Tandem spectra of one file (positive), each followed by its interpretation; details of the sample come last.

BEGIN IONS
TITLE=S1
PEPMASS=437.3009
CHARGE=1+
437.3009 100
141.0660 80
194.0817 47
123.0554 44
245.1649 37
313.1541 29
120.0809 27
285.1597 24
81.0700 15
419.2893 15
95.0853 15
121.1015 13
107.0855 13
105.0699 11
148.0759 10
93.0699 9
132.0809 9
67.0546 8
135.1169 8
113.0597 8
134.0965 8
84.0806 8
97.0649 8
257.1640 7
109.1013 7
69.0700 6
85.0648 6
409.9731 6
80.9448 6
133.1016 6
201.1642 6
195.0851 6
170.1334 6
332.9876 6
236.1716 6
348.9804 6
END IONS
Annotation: Ion C24H41N2O5+; neutral C24H40N2O5, RDBE 6; structure open. tR 4.0 min.
Peak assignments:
- 437.3009 C24H41N2O5+ precursor
- 419.2893 C24H39N2O4+ loss of H2O
- 245.1649 C15H21N2O+ loss of C9H20O4
- 201.1642 C15H21+
- 194.0817 C10H12NO3+
- 148.0759 C9H10NO+
- 141.0660 C6H9N2O2+
- 135.1169 C10H15+
- 134.0965 C9H12N+
- 133.1016 C10H13+
- 132.0809 C9H10N+
- 123.0554 C6H7N2O+
- 121.1015 C9H13+
- 120.0809 C8H10N+
- 113.0597 C6H9O2+
- 109.1013 C8H13+
- 107.0855 C8H11+
- 105.0699 C8H9+
- 97.0649 C6H9O+
- 95.0853 C7H11+
- 93.0699 C7H9+
- 85.0648 C5H9O+
- 84.0806 C5H10N+
- 81.0700 C6H9+
- 69.0700 C5H9+
- 67.0546 C5H7+

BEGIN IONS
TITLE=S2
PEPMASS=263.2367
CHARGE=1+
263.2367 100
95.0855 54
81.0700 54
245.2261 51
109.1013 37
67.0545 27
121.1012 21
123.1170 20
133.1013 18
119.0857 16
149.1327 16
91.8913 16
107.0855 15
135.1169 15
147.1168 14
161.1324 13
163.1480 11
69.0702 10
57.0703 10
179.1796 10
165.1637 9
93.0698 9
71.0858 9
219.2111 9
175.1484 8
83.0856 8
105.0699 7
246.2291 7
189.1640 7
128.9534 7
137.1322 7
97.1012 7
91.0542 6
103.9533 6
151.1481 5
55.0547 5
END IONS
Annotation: Composition C18H31O+; not identified further. Class: Fatty Acyls. tR 5.6 min.
Peak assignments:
- 263.2367 C18H31O+ precursor
- 245.2261 C18H29+ loss of H2O
- 219.2111 C16H27+ loss of C2H4O
- 189.1640 C14H21+ loss of C4H10O
- 179.1796 C13H23+ loss of C5H8O
- 175.1484 C13H19+ loss of C5H12O
- 165.1637 C12H21+ loss of C6H10O
- 163.1480 C12H19+ loss of C6H12O
- 161.1324 C12H17+ loss of C6H14O
- 151.1481 C11H19+ loss of C7H12O
- 149.1327 C11H17+ loss of C7H14O
- 147.1168 C11H15+ loss of C7H16O
- 137.1322 C10H17+ loss of C8H14O
- 135.1169 C10H15+ loss of C8H16O
- 133.1013 C10H13+ loss of C8H18O
- 123.1170 C9H15+ loss of C9H16O
- 121.1012 C9H13+ loss of C9H18O
- 119.0857 C9H11+ loss of C9H20O
- 109.1013 C8H13+ loss of C10H18O
- 107.0855 C8H11+ loss of C10H20O
- 105.0699 C8H9+ loss of C10H22O
- 97.1012 C7H13+ loss of C11H18O
- 95.0855 C7H11+ loss of C11H20O
- 93.0698 C7H9+ loss of C11H22O
- 91.0542 C7H7+ loss of C11H24O
- 83.0856 C6H11+ loss of C12H20O
- 81.0700 C6H9+ loss of C12H22O
- 71.0858 C5H11+ loss of C13H20O
- 69.0702 C5H9+ loss of C13H22O
- 67.0545 C5H7+ loss of C13H24O
- 57.0703 C4H9+
- 55.0547 C4H7+

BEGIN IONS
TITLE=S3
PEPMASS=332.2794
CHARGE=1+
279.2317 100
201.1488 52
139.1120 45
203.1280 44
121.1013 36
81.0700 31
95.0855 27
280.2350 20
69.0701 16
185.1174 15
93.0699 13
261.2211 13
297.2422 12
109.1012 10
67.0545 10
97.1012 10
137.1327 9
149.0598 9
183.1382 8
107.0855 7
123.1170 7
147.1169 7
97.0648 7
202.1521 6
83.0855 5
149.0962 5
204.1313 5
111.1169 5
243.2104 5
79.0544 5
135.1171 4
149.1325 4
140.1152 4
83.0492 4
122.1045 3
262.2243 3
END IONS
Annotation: C18H38NO4+; most likely C18H34O4 as [M+NH4]+. No structure assigned. tR 5.1 min.
Peak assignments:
- 297.2422 C18H33O3+ loss of H2O + NH3
- 279.2317 C18H31O2+ loss of 2 H2O + NH3
- 261.2211 C18H29O+ loss of H9NO3
- 243.2104 C18H27+ loss of H11NO4
- 203.1280 C10H19O4+ loss of C8H19N
- 201.1488 C11H21O3+ loss of C7H17NO
- 149.1325 C11H17+ loss of C7H21NO4
- 149.0962 C10H13O+ loss of C8H25NO3
- 147.1169 C11H15+ loss of C7H23NO4
- 139.1120 C9H15O+ loss of C9H23NO3
- 137.1327 C10H17+ loss of C8H21NO4
- 135.1171 C10H15+ loss of C8H23NO4
- 123.1170 C9H15+
- 121.1013 C9H13+
- 111.1169 C8H15+
- 109.1012 C8H13+
- 107.0855 C8H11+
- 97.1012 C7H13+
- 97.0648 C6H9O+
- 95.0855 C7H11+
- 93.0699 C7H9+
- 83.0855 C6H11+
- 81.0700 C6H9+
- 79.0544 C6H7+
- 69.0701 C5H9+
- 67.0545 C5H7+
Ranked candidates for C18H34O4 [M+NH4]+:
- CCCCCCC(O)CC(=O)CCCCCCCCC(=O)O (in silico) 0.05
- 8-hydroxy-8-(3-octyloxiran-2-yl)octanoic acid, CCCCCCCCC1OC1C(O)CCCCCCC(=O)O 0.03
- other 0.92

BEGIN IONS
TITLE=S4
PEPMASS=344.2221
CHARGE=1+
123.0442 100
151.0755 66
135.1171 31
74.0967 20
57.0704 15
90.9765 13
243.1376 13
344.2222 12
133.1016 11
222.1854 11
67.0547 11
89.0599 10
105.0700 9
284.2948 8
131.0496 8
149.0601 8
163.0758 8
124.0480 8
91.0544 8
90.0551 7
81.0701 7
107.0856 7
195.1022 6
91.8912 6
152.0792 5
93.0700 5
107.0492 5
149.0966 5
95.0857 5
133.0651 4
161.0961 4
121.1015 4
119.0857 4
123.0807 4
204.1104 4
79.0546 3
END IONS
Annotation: C21H30NO3+; most likely C21H29NO3 as [M+H]+. No structure assigned. tR 4.7 min.
Peak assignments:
- 344.2222 C21H30NO3+ precursor
- 243.1376 C16H19O2+ loss of C5H11NO
- 222.1854 C14H24NO+ loss of C7H6O2
- 195.1022 C11H15O3+ loss of C10H15N
- 163.0758 C10H11O2+ loss of C11H19NO
- 161.0961 C11H13O+ loss of C10H17NO2
- 151.0755 C9H11O2+ loss of C12H19NO
- 149.0966 C10H13O+ loss of C11H17NO2
- 149.0601 C9H9O2+ loss of C12H21NO
- 135.1171 C10H15+
- 133.1016 C10H13+
- 133.0651 C9H9O+
- 131.0496 C9H7O+
- 123.0442 C7H7O2+
- 107.0856 C8H11+
- 107.0492 C7H7O+
- 105.0700 C8H9+
- 95.0857 C7H11+
- 93.0700 C7H9+
- 91.0544 C7H7+
- 90.0551 C3H8NO2+
- 81.0701 C6H9+
- 74.0967 C4H12N+
- 67.0547 C5H7+
- 57.0704 C4H9+
Ranked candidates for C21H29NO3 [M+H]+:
- CC(C)CNC(=O)C=CC=CCCCCC=Cc1ccc(O)c(O)c1 (in silico) 0.14
- other 0.86

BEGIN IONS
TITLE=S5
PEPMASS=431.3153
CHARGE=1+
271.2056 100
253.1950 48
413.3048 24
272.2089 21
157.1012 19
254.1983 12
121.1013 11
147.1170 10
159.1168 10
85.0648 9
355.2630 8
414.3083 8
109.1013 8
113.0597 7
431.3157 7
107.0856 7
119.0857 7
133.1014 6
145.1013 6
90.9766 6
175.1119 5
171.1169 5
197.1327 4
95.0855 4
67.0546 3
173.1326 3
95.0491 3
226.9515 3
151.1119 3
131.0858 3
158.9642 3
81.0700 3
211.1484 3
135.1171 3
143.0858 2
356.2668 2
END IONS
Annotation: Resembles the [M+H]+ spectrum of diosgenin (CC1CCC2(OC1)OC1CC3C4CC=C5CC(O)CCC5(C)C4CCC3(C)C1C2C, m/z 415.3207); the precursor differs by +O. Likely C27H42O4, observed as [M+H]+. Likely change: an extra oxygen (hydroxylated or oxidized form). Treat the relationship as a lead only. tR 5.5 min.
Peak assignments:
- 431.3157 C27H43O4+ precursor
- 271.2056 C19H27O+ loss of C8H16O3
- 253.1950 C19H25+ loss of C8H18O4
- 211.1484 C16H19+
- 197.1327 C15H17+
- 175.1119 C12H15O+
- 173.1326 C13H17+
- 171.1169 C13H15+
- 159.1168 C12H15+
- 157.1012 C12H13+
- 151.1119 C10H15O+
- 147.1170 C11H15+
- 145.1013 C11H13+
- 143.0858 C11H11+
- 135.1171 C10H15+
- 133.1014 C10H13+
- 131.0858 C10H11+
- 121.1013 C9H13+
- 119.0857 C9H11+
- 109.1013 C8H13+
- 107.0856 C8H11+
- 95.0855 C7H11+
- 95.0491 C6H7O+
- 81.0700 C6H9+

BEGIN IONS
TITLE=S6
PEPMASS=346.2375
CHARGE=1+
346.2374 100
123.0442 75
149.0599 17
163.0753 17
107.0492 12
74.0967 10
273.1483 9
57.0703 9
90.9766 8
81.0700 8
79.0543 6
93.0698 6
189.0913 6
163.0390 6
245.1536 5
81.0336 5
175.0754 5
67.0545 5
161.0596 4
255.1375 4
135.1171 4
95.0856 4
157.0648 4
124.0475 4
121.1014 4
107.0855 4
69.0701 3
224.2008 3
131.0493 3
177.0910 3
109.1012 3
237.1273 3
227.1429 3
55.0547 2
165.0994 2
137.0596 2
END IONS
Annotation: C21H32NO3+; most likely C21H31NO3 as [M+H]+. No structure assigned. Class: Phenols. tR 4.9 min.
Peak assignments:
- 346.2374 C21H32NO3+ precursor
- 273.1483 C17H21O3+ loss of C4H11N
- 245.1536 C16H21O2+ loss of C5H11NO
- 224.2008 C14H26NO+ loss of C7H6O2
- 189.0913 C12H13O2+ loss of C9H19NO
- 177.0910 C11H13O2+ loss of C10H19NO
- 175.0754 C11H11O2+ loss of C10H21NO
- 163.0753 C10H11O2+ loss of C11H21NO
- 163.0390 C9H7O3+ loss of C12H25N
- 161.0596 C10H9O2+ loss of C11H23NO
- 157.0648 C11H9O+ loss of C10H23NO2
- 149.0599 C9H9O2+ loss of C12H23NO
- 135.1171 C10H15+
- 131.0493 C9H7O+
- 123.0442 C7H7O2+
- 121.1014 C9H13+
- 109.1012 C8H13+
- 107.0855 C8H11+
- 107.0492 C7H7O+
- 95.0856 C7H11+
- 93.0698 C7H9+
- 81.0700 C6H9+
- 81.0336 C5H5O+
- 79.0543 C6H7+
- 74.0967 C4H12N+
- 69.0701 C5H9+
- 67.0545 C5H7+
- 57.0703 C4H9+
Ranked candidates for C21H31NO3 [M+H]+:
- CC(C)CNC(=O)C=CC=CCCCCCCc1ccc(O)c(O)c1 (in silico) 0.21
- other 0.79

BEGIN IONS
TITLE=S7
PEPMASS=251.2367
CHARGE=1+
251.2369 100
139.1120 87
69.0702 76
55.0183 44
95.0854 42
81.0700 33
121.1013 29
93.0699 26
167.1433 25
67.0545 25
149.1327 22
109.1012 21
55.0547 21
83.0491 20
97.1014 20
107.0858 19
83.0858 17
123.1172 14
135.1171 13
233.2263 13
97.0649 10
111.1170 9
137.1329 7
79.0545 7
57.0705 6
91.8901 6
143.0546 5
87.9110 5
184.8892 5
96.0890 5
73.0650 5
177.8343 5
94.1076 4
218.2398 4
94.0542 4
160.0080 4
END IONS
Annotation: Composition C17H31O+; not identified further. tR 5.8 min.
Peak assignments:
- 251.2369 C17H31O+ precursor
- 233.2263 C17H29+ loss of H2O
- 167.1433 C11H19O+ loss of C6H12
- 149.1327 C11H17+ loss of C6H14O
- 139.1120 C9H15O+ loss of C8H16
- 137.1329 C10H17+ loss of C7H14O
- 135.1171 C10H15+ loss of C7H16O
- 123.1172 C9H15+ loss of C8H16O
- 121.1013 C9H13+ loss of C8H18O
- 111.1170 C8H15+ loss of C9H16O
- 109.1012 C8H13+ loss of C9H18O
- 107.0858 C8H11+ loss of C9H20O
- 97.1014 C7H13+ loss of C10H18O
- 97.0649 C6H9O+ loss of C11H22
- 95.0854 C7H11+ loss of C10H20O
- 93.0699 C7H9+ loss of C10H22O
- 83.0858 C6H11+ loss of C11H20O
- 83.0491 C5H7O+ loss of C12H24
- 81.0700 C6H9+ loss of C11H22O
- 79.0545 C6H7+ loss of C11H24O
- 73.0650 C4H9O+ loss of C13H22
- 69.0702 C5H9+ loss of C12H22O
- 67.0545 C5H7+ loss of C12H24O
- 57.0705 C4H9+ loss of C13H22O
- 55.0547 C4H7+ loss of C13H24O
- 55.0183 C3H3O+ loss of C14H28

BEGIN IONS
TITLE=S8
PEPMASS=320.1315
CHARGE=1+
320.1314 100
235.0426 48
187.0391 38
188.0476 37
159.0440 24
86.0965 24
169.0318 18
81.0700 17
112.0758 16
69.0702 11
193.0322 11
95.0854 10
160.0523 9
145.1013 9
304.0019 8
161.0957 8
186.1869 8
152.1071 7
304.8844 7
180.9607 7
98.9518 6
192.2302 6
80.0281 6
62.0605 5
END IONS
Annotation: C17H22NO3S+; most likely C17H21NO3S as [M+H]+. No structure assigned. tR 4.1 min.
Peak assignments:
- 320.1314 C17H22NO3S+ precursor
- 235.0426 C12H11O3S+ loss of C5H11N
- 193.0322 C10H9O2S+ loss of C7H13NO
- 188.0476 C11H8O3+•
- 187.0391 C11H7O3+ loss of C6H15NS
- 169.0318 C8H9O2S+ loss of C9H13NO
- 161.0957 C11H13O+ loss of C6H9NO2S
- 160.0523 C10H8O2+•
- 159.0440 C10H7O2+ loss of C7H15NOS
- 152.1071 C9H14NO+ loss of C8H8O2S
- 145.1013 C11H13+ loss of C6H9NO3S
- 112.0758 C6H10NO+
- 95.0854 C7H11+
- 86.0965 C5H12N+
- 81.0700 C6H9+
- 69.0702 C5H9+
- 62.0605 C2H8NO+

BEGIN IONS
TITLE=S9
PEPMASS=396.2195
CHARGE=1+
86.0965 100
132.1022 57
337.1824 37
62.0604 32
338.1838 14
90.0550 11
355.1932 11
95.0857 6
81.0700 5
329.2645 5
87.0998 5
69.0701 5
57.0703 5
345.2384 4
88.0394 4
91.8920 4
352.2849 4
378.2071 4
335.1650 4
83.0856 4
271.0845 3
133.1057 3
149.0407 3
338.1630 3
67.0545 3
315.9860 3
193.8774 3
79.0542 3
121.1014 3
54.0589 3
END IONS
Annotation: Formula only (level 4): C21H33NO4S, [M+H]+. tR 6.0 min.
Peak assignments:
- 355.1932 C19H31O4S+ loss of C2H3N
- 337.1824 C19H29O3S+ loss of C2H5NO
- 132.1022 C6H14NO2+
- 95.0857 C7H11+
- 90.0550 C3H8NO2+
- 88.0394 C3H6NO2+
- 86.0965 C5H12N+
- 81.0700 C6H9+
- 69.0701 C5H9+
- 62.0604 C2H8NO+
- 57.0703 C4H9+

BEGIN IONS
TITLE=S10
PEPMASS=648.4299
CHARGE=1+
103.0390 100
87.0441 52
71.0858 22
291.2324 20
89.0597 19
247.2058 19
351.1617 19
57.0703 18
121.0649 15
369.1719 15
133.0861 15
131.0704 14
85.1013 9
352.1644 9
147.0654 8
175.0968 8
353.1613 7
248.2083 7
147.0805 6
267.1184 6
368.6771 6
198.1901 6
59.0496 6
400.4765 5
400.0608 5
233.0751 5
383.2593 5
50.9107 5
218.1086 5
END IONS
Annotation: C33H62NO11+; most likely C33H58O11 as [M+NH4]+. No structure assigned. tR 5.8 min.
Peak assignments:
- 291.2324 C19H31O2+
- 247.2058 C17H27O+
- 175.0968 C8H15O4+
- 147.0805 C10H11O+
- 147.0654 C6H11O4+
- 133.0861 C6H13O3+
- 131.0704 C6H11O3+
- 121.0649 C8H9O+
- 103.0390 C4H7O3+
- 89.0597 C4H9O2+
- 87.0441 C4H7O2+
- 85.1013 C6H13+
- 71.0858 C5H11+
- 59.0496 C3H7O+
- 57.0703 C4H9+
Ranked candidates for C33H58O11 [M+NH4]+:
- CCCCCCCCCc1ccc(OCCOCCOCCOCCOCCOCCOCCOCCOCC(=O)O)cc1 (in silico) 0.11
- CCC(C)CCC(CC)c1ccc(OCCOCCOCCOCCOCCOCCOCCOCCOCC(=O)O)cc1 0.05
- other 0.84

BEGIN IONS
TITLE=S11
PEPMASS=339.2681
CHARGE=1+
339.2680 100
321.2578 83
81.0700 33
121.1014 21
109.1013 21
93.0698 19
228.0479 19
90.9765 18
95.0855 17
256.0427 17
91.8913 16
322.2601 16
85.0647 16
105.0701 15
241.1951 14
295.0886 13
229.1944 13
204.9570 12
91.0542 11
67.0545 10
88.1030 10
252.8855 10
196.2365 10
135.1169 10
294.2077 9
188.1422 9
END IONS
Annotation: Ion formula probably C24H35O+. tR 4.4 min.
Peak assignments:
- 339.2680 C24H35O+ precursor
- 321.2578 C24H33+ loss of H2O
- 241.1951 C18H25+ loss of C6H10O
- 229.1944 C17H25+ loss of C7H10O
- 135.1169 C10H15+
- 121.1014 C9H13+
- 109.1013 C8H13+
- 105.0701 C8H9+
- 95.0855 C7H11+
- 93.0698 C7H9+
- 91.0542 C7H7+
- 85.0647 C5H9O+
- 81.0700 C6H9+
- 67.0545 C5H7+

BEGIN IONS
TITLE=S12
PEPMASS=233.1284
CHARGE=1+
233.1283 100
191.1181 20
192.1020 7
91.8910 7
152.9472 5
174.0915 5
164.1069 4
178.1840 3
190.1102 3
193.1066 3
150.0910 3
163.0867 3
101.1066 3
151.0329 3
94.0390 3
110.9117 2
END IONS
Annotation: Composition C13H17N2O2+; not identified further. tR 4.4 min.
Peak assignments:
- 233.1283 C13H17N2O2+ precursor
- 192.1020 C11H14NO2+ loss of C2H3N
- 191.1181 C11H15N2O+ loss of C2H2O
- 190.1102 C11H14N2O+•
- 174.0915 C11H12NO+ loss of C2H5NO
- 164.1069 C10H14NO+ loss of C3H3NO
- 163.0867 C9H11N2O+ loss of C4H6O
- 150.0910 C9H12NO+ loss of C4H5NO
- 101.1066 C5H13N2+ loss of C8H4O2

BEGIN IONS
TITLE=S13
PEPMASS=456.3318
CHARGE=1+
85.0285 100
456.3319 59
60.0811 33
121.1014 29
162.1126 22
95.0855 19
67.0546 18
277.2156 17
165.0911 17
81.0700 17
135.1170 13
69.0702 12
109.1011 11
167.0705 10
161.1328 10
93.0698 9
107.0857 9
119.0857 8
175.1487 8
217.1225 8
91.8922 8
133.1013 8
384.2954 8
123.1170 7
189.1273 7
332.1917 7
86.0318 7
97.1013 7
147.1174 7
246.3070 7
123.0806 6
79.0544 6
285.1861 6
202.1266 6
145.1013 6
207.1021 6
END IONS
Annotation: CAR 18:2;O2, C25H45NO6, [M+H]+; acylcarnitine by its class-specific fragments. tR 4.4 min.
Peak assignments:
- 456.3319 C25H46NO6+ precursor
- 277.2156 C18H29O2+ loss of C7H17NO4
- 217.1225 C14H17O2+
- 207.1021 C12H15O3+
- 189.1273 C13H17O+
- 175.1487 C13H19+
- 167.0705 C9H11O3+
- 165.0911 C10H13O2+
- 162.1126 C7H16NO3+
- 161.1328 C12H17+
- 147.1174 C11H15+
- 145.1013 C11H13+
- 135.1170 C10H15+
- 133.1013 C10H13+
- 123.1170 C9H15+
- 123.0806 C8H11O+
- 121.1014 C9H13+
- 119.0857 C9H11+
- 109.1011 C8H13+
- 107.0857 C8H11+
- 97.1013 C7H13+
- 95.0855 C7H11+
- 93.0698 C7H9+
- 85.0285 C4H5O2+
- 81.0700 C6H9+
- 79.0544 C6H7+
- 69.0702 C5H9+
- 67.0546 C5H7+
- 60.0811 C3H10N+

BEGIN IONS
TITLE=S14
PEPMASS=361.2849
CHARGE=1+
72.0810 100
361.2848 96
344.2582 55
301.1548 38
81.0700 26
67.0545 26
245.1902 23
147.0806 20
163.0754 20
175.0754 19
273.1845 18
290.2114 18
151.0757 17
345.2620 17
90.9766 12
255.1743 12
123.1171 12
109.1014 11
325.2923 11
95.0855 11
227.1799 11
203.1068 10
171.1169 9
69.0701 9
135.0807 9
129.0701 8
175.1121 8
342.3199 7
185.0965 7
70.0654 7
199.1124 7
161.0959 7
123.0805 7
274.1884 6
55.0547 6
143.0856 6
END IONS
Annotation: Composition C22H37N2O2+; not identified further. tR 4.0 min.
Peak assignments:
- 361.2848 C22H37N2O2+ precursor
- 344.2582 C22H34NO2+ loss of NH3
- 290.2114 C18H28NO2+ loss of C4H9N
- 273.1845 C18H25O2+ loss of C4H12N2
- 245.1902 C17H25O+ loss of C5H12N2O
- 227.1799 C17H23+ loss of C5H14N2O2
- 203.1068 C13H15O2+ loss of C9H22N2
- 185.0965 C13H13O+ loss of C9H24N2O
- 175.1121 C12H15O+ loss of C10H22N2O
- 175.0754 C11H11O2+ loss of C11H26N2
- 171.1169 C13H15+ loss of C9H22N2O2
- 163.0754 C10H11O2+ loss of C12H26N2
- 161.0959 C11H13O+
- 151.0757 C9H11O2+
- 147.0806 C10H11O+
- 143.0856 C11H11+
- 135.0807 C9H11O+
- 129.0701 C10H9+
- 123.1171 C9H15+
- 123.0805 C8H11O+
- 109.1014 C8H13+
- 95.0855 C7H11+
- 81.0700 C6H9+
- 72.0810 C4H10N+
- 70.0654 C4H8N+
- 69.0701 C5H9+
- 67.0545 C5H7+
- 55.0547 C4H7+

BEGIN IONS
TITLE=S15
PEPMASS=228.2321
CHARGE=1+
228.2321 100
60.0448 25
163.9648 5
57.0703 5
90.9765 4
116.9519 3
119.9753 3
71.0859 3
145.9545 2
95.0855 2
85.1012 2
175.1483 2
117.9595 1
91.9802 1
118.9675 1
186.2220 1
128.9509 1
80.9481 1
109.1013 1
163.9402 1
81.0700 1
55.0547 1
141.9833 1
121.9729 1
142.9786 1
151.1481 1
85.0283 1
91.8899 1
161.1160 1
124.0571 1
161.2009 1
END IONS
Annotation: C14H30NO+; most likely C14H29NO as [M+H]+. No structure assigned. tR 5.7 min.
Peak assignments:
- 228.2321 C14H30NO+ precursor
- 186.2220 C12H28N+ loss of C2H2O
- 95.0855 C7H11+ loss of C7H19NO
- 85.1012 C6H13+ loss of C8H17NO
- 71.0859 C5H11+ loss of C9H19NO
- 60.0448 C2H6NO+ loss of C12H24
- 57.0703 C4H9+ loss of C10H21NO
Ranked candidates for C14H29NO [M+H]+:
- N-dodecylacetamide, CCCCCCCCCCCCNC(C)=O 0.36
- other 0.64

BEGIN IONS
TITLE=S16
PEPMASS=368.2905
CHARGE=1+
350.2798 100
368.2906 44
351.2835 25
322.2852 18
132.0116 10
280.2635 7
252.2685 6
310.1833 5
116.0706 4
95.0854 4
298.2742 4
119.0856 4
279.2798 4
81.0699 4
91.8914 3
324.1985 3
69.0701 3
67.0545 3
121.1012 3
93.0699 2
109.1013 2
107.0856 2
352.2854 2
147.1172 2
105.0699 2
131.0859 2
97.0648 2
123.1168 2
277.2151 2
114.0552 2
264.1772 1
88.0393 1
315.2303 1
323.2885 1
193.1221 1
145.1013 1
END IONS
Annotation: C20H38N3O3+; most likely C20H37N3O3 as [M+H]+. No structure assigned. tR 4.3 min.
Peak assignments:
- 368.2906 C20H38N3O3+ precursor
- 350.2798 C20H36N3O2+ loss of H2O
- 322.2852 C19H36N3O+ loss of CH2O2
- 280.2635 C18H34NO+ loss of C2H4N2O2
- 252.2685 C17H34N+ loss of C3H4N2O3
- 116.0706 C5H10NO2+
- 95.0854 C7H11+

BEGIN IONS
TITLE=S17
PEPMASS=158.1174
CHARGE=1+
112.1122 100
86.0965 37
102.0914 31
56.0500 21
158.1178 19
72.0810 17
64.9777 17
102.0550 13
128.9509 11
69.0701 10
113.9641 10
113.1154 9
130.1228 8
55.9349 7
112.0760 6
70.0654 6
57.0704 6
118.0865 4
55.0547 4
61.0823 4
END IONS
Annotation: C8H16NO2+; most likely C8H15NO2 as [M+H]+. No structure assigned. tR 5.9 min.
Peak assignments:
- 158.1178 C8H16NO2+ precursor
- 130.1228 C7H16NO+ loss of CO
- 118.0865 C5H12NO2+ loss of C3H4
- 112.1122 C7H14N+ loss of CH2O2
- 112.0760 C6H10NO+ loss of C2H6O
- 102.0914 C5H12NO+ loss of C3H4O
- 102.0550 C4H8NO2+ loss of C4H8
- 86.0965 C5H12N+ loss of C3H4O2
- 72.0810 C4H10N+ loss of C4H6O2
- 70.0654 C4H8N+ loss of C4H8O2
- 69.0701 C5H9+ loss of C3H7NO2
- 57.0704 C4H9+ loss of C4H7NO2
- 56.0500 C3H6N+ loss of C5H10O2
Ranked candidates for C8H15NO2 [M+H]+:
- 2-(ethenylamino)-4-methylpentanoic acid, C=CNC(CC(C)C)C(=O)O 0.12
- 2-methyl-4-(2-methylpropyl)-1,3-oxazolidin-5-one, CC(C)CC1NC(C)OC1=O 0.04
- other 0.84

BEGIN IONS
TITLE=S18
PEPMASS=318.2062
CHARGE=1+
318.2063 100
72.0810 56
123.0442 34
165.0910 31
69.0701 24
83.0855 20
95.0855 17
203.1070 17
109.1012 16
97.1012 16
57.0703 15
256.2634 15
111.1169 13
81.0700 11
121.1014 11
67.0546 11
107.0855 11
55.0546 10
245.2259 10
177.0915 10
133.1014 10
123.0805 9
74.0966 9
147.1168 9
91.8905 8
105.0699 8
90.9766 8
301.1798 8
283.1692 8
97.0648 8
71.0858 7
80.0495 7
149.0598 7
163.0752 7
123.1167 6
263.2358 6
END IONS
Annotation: Composition C19H28NO3+; not identified further. tR 4.4 min.
Peak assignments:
- 318.2063 C19H28NO3+ precursor
- 301.1798 C19H25O3+ loss of NH3
- 283.1692 C19H23O2+ loss of H2O + NH3
- 203.1070 C13H15O2+ loss of C6H13NO
- 177.0915 C11H13O2+ loss of C8H15NO
- 165.0910 C10H13O2+ loss of C9H15NO
- 163.0752 C10H11O2+ loss of C9H17NO
- 149.0598 C9H9O2+ loss of C10H19NO
- 147.1168 C11H15+ loss of C8H13NO3
- 133.1014 C10H13+ loss of C9H15NO3
- 123.1167 C9H15+ loss of C10H13NO3
- 123.0805 C8H11O+ loss of C11H17NO2
- 123.0442 C7H7O2+ loss of C12H21NO
- 121.1014 C9H13+ loss of C10H15NO3
- 111.1169 C8H15+
- 109.1012 C8H13+
- 107.0855 C8H11+
- 105.0699 C8H9+
- 97.1012 C7H13+
- 97.0648 C6H9O+
- 95.0855 C7H11+
- 83.0855 C6H11+
- 81.0700 C6H9+
- 71.0858 C5H11+
- 69.0701 C5H9+
- 67.0546 C5H7+
- 57.0703 C4H9+
- 55.0546 C4H7+

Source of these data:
Species: Homo sapiens
MS platform: Q Exactive
Study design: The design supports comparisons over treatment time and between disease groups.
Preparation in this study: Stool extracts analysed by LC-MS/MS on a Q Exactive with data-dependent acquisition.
Time: week 4
Material: feces
Clinical group: Crohn's disease
Data set: Untargeted Metabolomics Samples UCSD
Keywords: untargeted metabolomics, LCMS
